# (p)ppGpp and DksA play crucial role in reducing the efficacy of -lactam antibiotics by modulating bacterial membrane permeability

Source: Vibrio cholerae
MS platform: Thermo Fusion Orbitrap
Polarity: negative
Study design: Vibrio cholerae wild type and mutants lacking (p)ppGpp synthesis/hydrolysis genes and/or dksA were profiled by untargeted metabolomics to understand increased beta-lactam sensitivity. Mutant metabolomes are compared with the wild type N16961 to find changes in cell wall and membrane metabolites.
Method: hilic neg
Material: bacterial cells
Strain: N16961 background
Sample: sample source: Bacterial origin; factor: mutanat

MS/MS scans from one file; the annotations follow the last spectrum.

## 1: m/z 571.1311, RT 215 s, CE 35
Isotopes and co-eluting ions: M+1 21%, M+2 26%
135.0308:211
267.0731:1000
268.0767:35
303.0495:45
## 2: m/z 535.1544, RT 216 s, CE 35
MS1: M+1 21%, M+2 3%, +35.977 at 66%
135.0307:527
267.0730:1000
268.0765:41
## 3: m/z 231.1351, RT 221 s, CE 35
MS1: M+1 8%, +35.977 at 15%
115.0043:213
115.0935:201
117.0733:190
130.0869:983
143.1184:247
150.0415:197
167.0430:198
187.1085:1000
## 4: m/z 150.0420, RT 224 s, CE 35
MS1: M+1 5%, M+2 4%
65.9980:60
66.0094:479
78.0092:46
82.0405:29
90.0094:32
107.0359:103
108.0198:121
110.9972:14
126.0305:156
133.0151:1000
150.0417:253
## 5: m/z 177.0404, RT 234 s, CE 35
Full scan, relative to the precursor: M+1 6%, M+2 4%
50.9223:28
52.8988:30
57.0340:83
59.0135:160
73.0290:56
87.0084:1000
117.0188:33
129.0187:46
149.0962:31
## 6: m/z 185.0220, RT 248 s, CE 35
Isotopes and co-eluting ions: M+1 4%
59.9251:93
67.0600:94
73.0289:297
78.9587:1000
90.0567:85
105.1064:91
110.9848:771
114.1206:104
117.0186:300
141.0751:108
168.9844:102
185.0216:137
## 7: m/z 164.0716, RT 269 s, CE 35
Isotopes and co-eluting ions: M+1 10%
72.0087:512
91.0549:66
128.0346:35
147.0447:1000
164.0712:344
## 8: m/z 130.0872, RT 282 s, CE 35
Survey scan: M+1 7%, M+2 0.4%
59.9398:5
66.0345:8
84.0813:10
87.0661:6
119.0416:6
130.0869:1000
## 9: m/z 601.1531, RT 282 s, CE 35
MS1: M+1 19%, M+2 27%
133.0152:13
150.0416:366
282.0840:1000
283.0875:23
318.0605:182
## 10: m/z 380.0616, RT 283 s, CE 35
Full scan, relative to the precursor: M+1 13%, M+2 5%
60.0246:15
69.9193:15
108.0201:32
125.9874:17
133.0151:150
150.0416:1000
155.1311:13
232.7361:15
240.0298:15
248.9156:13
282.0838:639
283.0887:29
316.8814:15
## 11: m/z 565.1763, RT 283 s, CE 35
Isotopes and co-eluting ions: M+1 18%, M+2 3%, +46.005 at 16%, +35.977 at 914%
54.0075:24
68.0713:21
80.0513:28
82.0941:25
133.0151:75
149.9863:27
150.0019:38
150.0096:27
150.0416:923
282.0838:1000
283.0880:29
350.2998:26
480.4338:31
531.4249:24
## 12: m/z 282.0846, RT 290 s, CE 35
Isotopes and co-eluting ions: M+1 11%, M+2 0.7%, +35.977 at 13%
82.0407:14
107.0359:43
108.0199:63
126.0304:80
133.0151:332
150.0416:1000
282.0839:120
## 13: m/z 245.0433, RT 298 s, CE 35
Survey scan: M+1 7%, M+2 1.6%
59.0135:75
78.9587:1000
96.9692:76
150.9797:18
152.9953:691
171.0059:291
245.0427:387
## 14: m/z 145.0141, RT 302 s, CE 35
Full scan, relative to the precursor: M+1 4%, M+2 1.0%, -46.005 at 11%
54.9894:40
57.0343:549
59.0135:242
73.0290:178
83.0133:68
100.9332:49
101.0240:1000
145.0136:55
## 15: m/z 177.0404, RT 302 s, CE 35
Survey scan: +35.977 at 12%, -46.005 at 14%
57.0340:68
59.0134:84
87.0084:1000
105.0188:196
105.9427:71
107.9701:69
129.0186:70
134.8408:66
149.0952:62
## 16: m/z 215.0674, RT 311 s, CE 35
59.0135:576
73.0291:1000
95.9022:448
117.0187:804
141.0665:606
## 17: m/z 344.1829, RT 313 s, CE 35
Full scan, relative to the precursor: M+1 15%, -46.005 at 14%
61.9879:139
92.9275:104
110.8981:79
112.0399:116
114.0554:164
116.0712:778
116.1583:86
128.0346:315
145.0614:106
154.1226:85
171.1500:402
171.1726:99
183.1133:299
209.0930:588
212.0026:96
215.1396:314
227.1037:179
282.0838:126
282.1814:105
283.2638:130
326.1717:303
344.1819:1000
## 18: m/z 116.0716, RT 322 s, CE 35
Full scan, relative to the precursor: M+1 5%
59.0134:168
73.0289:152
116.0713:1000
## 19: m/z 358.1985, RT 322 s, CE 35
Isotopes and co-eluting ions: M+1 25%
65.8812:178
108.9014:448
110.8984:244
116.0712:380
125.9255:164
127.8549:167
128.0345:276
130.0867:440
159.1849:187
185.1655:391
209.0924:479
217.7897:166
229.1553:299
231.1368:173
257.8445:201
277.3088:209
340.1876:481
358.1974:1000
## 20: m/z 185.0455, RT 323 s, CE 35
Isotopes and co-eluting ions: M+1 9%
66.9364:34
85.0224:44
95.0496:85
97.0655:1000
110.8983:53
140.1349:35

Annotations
1 (571.1311): The ion is C20H24ClN8O10-. Another ion of the same compound would help confirm this.
Assigned peaks: 135.0308 C5H3N4O-
2 (535.1544): The ion is C20H23N8O10-.
Assigned peaks: 135.0307 C5H3N4O-
3 (231.1351): Ion C10H19N2O4-, likely [M-H]- of C10H20N2O4; structure open. Class: Carboxylic acids and derivatives.
Assigned peaks: 187.1085 C8H15N2O3- (C2H4O lost); 143.1184 C7H15N2O- (C3H4O3 lost); 130.0869 C6H12NO2- (C4H7NO2 lost)
Structure candidates for C10H20N2O4 [M-H]-, most likely first: Threonylleucine, CC(C)CC(NC(=O)C(N)C(C)O)C(=O)O: 30%; Thr-Ile, CCC(C)C(NC(=O)C(N)C(C)O)C(=O)O: 20%; other: 50%
4 (150.0420): guanine, C5H5N5O, [M-H]-, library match (level 2). SMILES Nc1nc2nc[nH]c2c(=O)[nH]1.
Assigned peaks: 150.0417 C5H4N5O- precursor; 108.0198 C4H2N3O- (CH2N2 lost); 107.0359 C4H3N4- (HNCO lost); 90.0094 C4N3- (CH4N2O lost); 82.0405 C3H4N3- (C2N2O lost); 78.0092 C3N3- (C2H4N2O lost)
5 (177.0404): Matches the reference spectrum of 2-keto-3-deoxy-d-gluconic acid. Formula C6H10O6, ion [M-H]-, structure C(O)C(O)C(O)CC(=O)C(=O)O. Compound class: Organic acids and derivatives > Keto acids and derivatives.
Assigned peaks: 129.0187 C5H5O4- (CH4O2 lost); 87.0084 C3H3O3- (C3H6O3 lost); 73.0290 C3H5O2- (C3H4O4 lost); 59.0135 C2H3O2- acetate or sugar cross-ring ion; 57.0340 C3H5O- (C3H4O5 lost)
6 (185.0220): The ion is C4H10O6P-.
Assigned peaks: 185.0216 C4H10O6P- precursor; 110.9848 CH4O4P- (C3H6O2 lost); 78.9587 O3P- (C4H10O3 lost); 73.0289 C3H5O2- (CH5O4P lost)
7 (164.0716): C9H11NO2, seen as [M-H]-; assigned to Phenylalanine, NC(Cc1ccccc1)C(=O)O. Class: Carboxylic acids and derivatives.
Assigned peaks: 164.0712 C9H10NO2- precursor; 147.0447 C9H7O2- (NH3 lost); 91.0549 C7H7- (*Cc1ccccc1); 72.0087 C2H2NO2- (C7H8 lost)
Structure candidates for C9H11NO2 [M-H]-, most likely first: Phenylalanine, NC(Cc1ccccc1)C(=O)O: 97%; other: 3%
8 (130.0872): The ion is C6H12NO2-. Class: Carboxylic acids and derivatives.
Assigned peaks: 130.0869 C6H12NO2- precursor; 84.0813 C5H10N- (CH2O2 lost); 66.0345 C4H4N- (C2H8O2 lost)
9 (601.1531): The ion is C20H26ClN10O10-. Another ion of the same compound would help confirm this.
Assigned peaks: 150.0416 C5H4N5O-
10 (380.0616): Level 4: C10H16N5O9P | [M-H]-.
Assigned peaks: 282.0838 C10H12N5O5- (H3PO4 lost); 150.0416 C5H4N5O-
11 (565.1763): The ion is C20H25N10O10-.
Assigned peaks: 150.0416 C5H4N5O-
12 (282.0846): [M-H]- of Guanosine (C10H13N5O5); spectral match. Nc1nc(=O)c2ncn(C3OC(CO)C(O)C3O)c2[nH]1. Class: Nucleosides, nucleotides, and analogues / Purine nucleosides.
Assigned peaks: 282.0839 C10H12N5O5- precursor; 150.0416 C5H4N5O- (*n1cnc2c(=O)nc(N)[nH]c21); 126.0304 C4H4N3O2- (C6H8N2O3 lost); 108.0199 C4H2N3O- (C6H10N2O4 lost); 107.0359 C4H3N4- (C6H9NO5 lost); 82.0407 C3H4N3-
13 (245.0433): The ion is C6H14O8P-.
Assigned peaks: 245.0427 C6H14O8P- precursor; 171.0059 C3H8O6P- (C3H6O2 lost); 152.9953 C3H6O5P- (C3H8O3 lost); 96.9692 H2O4P- (C6H12O4 lost); 78.9587 O3P- (C6H14O5 lost); 59.0135 C2H3O2- (C4H11O6P lost)
14 (145.0141): The ion is C5H5O5-.
Assigned peaks: 145.0136 C5H5O5- precursor; 101.0240 C4H5O3- (CO2 lost); 83.0133 C4H3O2- (CH2O3 lost); 73.0290 C3H5O2- (C2O3 lost); 59.0135 C2H3O2- (C3H2O3 lost); 57.0343 C3H5O- (C2O4 lost)
15 (177.0404): The ion is C6H9O6-.
Assigned peaks: 129.0186 C5H5O4- (CH4O2 lost); 105.0188 C3H5O4- (C3H4O2 lost); 87.0084 C3H3O3- (C3H6O3 lost); 59.0134 C2H3O2- (C4H6O4 lost); 57.0340 C3H5O- (C3H4O5 lost)
16 (215.0674): The ion is C8H11N2O5-.
Assigned peaks: 141.0665 C6H9N2O2- (C2H2O3 lost); 117.0187 C4H5O4- (C4H6N2O lost); 73.0291 C3H5O2- (C5H6N2O3 lost); 59.0135 C2H3O2- (C6H8N2O3 lost)
17 (344.1829): The ion is C15H26N3O6-. Class: Carboxylic acids and derivatives.
Assigned peaks: 344.1819 C15H26N3O6- precursor; 326.1717 C15H24N3O5- (H2O lost); 282.1814 C14H24N3O3- (CH2O3 lost); 227.1037 C10H15N2O4- (C5H11NO2 lost); 215.1396 C10H19N2O3- (C5H7NO3 lost); 209.0930 C10H13N2O3- (C5H13NO3 lost); 183.1133 C9H15N2O2- (C6H11NO4 lost); 171.1500 C9H19N2O- (C6H7NO5 lost); 154.1226 C9H16NO- (C6H10N2O5 lost); 145.0614 C5H9N2O3- (C10H17NO3 lost); 128.0346 C5H6NO3-; 116.0712 C5H10NO2-; 114.0554 C5H8NO2-; 112.0399 C5H6NO2-
18 (116.0716): Ion C5H10NO2-, likely [M-H]- of C5H11NO2; structure open.
Assigned peaks: 116.0713 C5H10NO2- precursor; 73.0289 C3H5O2- (C2H5N lost); 59.0134 C2H3O2- (C3H7N lost)
19 (358.1985): Ion C16H28N3O6-, likely [M-H]- of C16H29N3O6; structure open.
Assigned peaks: 358.1974 C16H28N3O6- precursor; 340.1876 C16H26N3O5- (H2O lost); 231.1368 C13H17N3O-•; 229.1553 C11H21N2O3- (C5H7NO3 lost); 209.0924 C10H13N2O3- (C6H15NO3 lost); 185.1655 C10H21N2O- (C6H7NO5 lost); 130.0867 C6H12NO2-; 128.0345 C5H6NO3-; 116.0712 C5H10NO2-
20 (185.0455): Ion C8H9O5-, likely [M-H]- of C8H10O5; structure open.
Assigned peaks: 97.0655 C6H9O- (C2O4 lost); 95.0496 C6H7O- (C2H2O4 lost)
Structure candidates for C8H10O5 [M-H]-, most likely first: 3-(2-hydroxy-4-methyl-5-oxo-2H-furan-3-yl)propanoic acid, CC1=C(CCC(=O)O)C(O)OC1=O: 10%; other: 90%
